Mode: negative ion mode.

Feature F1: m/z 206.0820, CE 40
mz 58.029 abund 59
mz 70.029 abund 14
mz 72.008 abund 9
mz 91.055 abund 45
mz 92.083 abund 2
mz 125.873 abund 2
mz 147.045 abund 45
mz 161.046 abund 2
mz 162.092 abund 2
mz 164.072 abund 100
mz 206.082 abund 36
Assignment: Neutral formula C11H13NO3 ([M-H]-); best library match N-acetylphenylalanine, SMILES N(C(C)=O)C(Cc1ccccc1)C(=O)O. (Carboxylic acids and derivatives). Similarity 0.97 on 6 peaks. Retention 527 s.
Fragment ions: 58.029: C2H4NO-; 70.029: C3H4NO-; 72.008: C2H2NO2-; 91.055: C7H7- (*Cc1ccccc1); 147.045: C9H7O2- (*C(Cc1ccccc1)C(=O)O); 164.072: C9H10NO2-; 206.082: C11H12NO3- precursor

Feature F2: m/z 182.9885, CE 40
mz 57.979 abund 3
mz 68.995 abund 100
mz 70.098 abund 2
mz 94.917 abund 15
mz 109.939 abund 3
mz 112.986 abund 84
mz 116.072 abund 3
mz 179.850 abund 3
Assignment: The ion is C3HF6O2-. Class: Organooxygen compounds. (p = 0.99). Retention 529 s.
Fragment ions: 68.995: CF3-; 112.986: C2F3O2-

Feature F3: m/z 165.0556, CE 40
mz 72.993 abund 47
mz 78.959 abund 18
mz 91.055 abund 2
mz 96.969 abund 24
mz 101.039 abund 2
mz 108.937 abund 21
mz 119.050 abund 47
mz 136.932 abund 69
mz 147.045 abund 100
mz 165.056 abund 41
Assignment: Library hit: 3-phenyllactic acid; C9H10O3; [M-H]-; O=C(O)C(O)Cc1ccccc1. (Phenylpropanoic acids). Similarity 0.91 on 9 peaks. Retention 525 s.
Fragment ions: 72.993: C2HO3-; 91.055: C7H7- (*Cc1ccccc1); 101.039: C8H5-; 119.050: C8H7O-; 147.045: C9H7O2-; 165.056: C9H9O3- precursor

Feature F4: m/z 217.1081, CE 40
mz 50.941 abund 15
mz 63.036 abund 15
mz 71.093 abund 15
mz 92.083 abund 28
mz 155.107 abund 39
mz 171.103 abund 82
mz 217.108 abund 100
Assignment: The ion is C10H17O5-. (p = 0.98). Retention 525 s.
Fragment ions: 155.107: C9H15O2-; 171.103: C9H15O3-; 217.108: C10H17O5- precursor

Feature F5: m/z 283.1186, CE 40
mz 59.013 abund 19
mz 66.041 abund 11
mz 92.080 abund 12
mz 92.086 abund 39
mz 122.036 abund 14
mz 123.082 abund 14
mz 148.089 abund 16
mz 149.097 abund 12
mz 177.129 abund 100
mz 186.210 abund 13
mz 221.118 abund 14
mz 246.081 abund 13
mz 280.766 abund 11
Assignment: The ion is C14H19O6-. (p = 0.94). Retention 516 s.
Fragment ions: 59.013: C2H3O2-; 123.082: C8H11O-; 148.089: C10H12O-•; 149.097: C10H13O-; 177.129: C12H17O-; 221.118: C13H17O3-

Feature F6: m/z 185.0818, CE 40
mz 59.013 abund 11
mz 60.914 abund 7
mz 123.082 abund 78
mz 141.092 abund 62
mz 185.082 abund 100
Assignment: C9H13O4-; most likely C9H14O4 as [M-H]-. No structure assigned. (p = 0.99). Retention 524 s.
Fragment ions: 59.013: C2H3O2-; 123.082: C8H11O-; 141.092: C8H13O2-; 185.082: C9H13O4- precursor

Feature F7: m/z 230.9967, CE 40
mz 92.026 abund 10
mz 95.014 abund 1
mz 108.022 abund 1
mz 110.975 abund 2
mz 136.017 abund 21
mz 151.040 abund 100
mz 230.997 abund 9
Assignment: C8H7O6S-; most likely C8H8O6S as [M-H]-. No structure assigned. (p = 1.00). Retention 528 s.
Chance of each structure for C8H8O6S [M-H]-: methyl-4-hydroxybenzoate O-sulfate, COC(=O)c1ccc(OS(=O)(=O)O)cc1 49%; Vanillin-4-sulfate, COc1cc(C=O)ccc1OS(=O)(=O)O 4%; COC(=O)c1cccc(OS(=O)(=O)O)c1 (in silico) 3%; none of these 44%
Fragment ions: 92.026: C6H4O-•; 136.017: C7H4O3-•; 151.040: C8H7O3-; 230.997: C8H7O6S- precursor

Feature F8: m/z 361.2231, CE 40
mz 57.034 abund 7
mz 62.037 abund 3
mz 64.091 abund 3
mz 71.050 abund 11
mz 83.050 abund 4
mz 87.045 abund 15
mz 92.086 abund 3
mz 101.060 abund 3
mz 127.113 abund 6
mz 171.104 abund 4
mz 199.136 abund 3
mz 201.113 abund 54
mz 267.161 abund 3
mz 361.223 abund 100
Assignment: C18H33O7-; most likely C18H34O7 as [M-H]-. No structure assigned. (p = 0.97). Retention 524 s.
Fragment ions: 57.034: C3H5O-; 71.050: C4H7O-; 83.050: C5H7O-; 87.045: C4H7O2-; 101.060: C5H9O2-; 127.113: C8H15O-; 201.113: C10H17O4-; 267.161: C15H23O4-; 361.223: C18H33O7- precursor

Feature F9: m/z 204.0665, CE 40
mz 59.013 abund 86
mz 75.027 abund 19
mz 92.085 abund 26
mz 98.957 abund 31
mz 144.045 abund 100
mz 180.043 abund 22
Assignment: The ion is C11H10NO3-. (p = 0.97). Retention 531 s.
Fragment ions: 59.013: C2H3O2-; 144.045: C9H6NO-

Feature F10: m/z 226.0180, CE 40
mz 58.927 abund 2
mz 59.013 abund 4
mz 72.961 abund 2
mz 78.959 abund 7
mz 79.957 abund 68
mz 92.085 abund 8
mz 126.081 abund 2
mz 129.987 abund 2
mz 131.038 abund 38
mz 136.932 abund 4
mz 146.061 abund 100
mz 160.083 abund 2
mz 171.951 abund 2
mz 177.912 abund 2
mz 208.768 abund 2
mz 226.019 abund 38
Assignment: C9H8NO4S-; most likely C9H9NO4S as [M-H]-. No structure assigned. Class: Organic sulfuric acids and derivatives. (p = 0.96). Retention 523 s.
Chance of each structure for C9H9NO4S [M-H]-: (3-methyl-1H-indol-5-yl) hydrogen sulfate, Cc1c[nH]c2ccc(OS(=O)(=O)O)cc12 8%; Cn1cc(OS(=O)(=O)O)c2ccccc21 (in silico) 3%; none of these 89%
Fragment ions: 131.038: C8H5NO-•; 146.061: C9H8NO-; 226.019: C9H8NO4S- precursor

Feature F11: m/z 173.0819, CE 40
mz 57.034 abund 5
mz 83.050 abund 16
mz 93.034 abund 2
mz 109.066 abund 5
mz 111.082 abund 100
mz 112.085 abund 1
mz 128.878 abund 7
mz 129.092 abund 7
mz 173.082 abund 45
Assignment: Putatively Suberic acid (C8H14O4, [M-H]-): O=C(O)CCCCCCC(=O)O. (Lipids and lipid-like molecules > Fatty Acyls). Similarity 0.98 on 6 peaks. Retention 515 s.
Fragment ions: 57.034: C3H5O-; 83.050: C5H7O-; 109.066: C7H9O-; 111.082: C7H11O-; 129.092: C7H13O2-; 173.082: C8H13O4- precursor

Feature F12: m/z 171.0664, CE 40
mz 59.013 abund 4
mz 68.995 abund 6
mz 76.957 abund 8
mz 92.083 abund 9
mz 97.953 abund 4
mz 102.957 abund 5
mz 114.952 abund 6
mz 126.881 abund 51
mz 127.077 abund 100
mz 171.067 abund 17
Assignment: C8H11O4-; most likely C8H12O4 as [M-H]-. No structure assigned. (p = 0.97). Retention 519 s.
Chance of each structure for C8H12O4 [M-H]-: 1,4-Cyclohexanedicarboxylic acid, O=C(O)C1CCC(C(=O)O)CC1 20%; cyclohexane-1,1-dicarboxylic acid, O=C(O)C1(C(=O)O)CCCCC1 7%; 1,2-Cyclohexanedicarboxylic acid, O=C(O)C1CCCCC1C(=O)O 6%; 1,3-Cyclohexanedicarboxylic acid, O=C(O)C1CCCC(C(=O)O)C1 5%; none of these 62%
Fragment ions: 127.077: C7H11O2-; 171.067: C8H11O4- precursor

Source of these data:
Species: Canis lupus familiaris
MS platform: Thermo Q Exactive Orbitrap
Preparation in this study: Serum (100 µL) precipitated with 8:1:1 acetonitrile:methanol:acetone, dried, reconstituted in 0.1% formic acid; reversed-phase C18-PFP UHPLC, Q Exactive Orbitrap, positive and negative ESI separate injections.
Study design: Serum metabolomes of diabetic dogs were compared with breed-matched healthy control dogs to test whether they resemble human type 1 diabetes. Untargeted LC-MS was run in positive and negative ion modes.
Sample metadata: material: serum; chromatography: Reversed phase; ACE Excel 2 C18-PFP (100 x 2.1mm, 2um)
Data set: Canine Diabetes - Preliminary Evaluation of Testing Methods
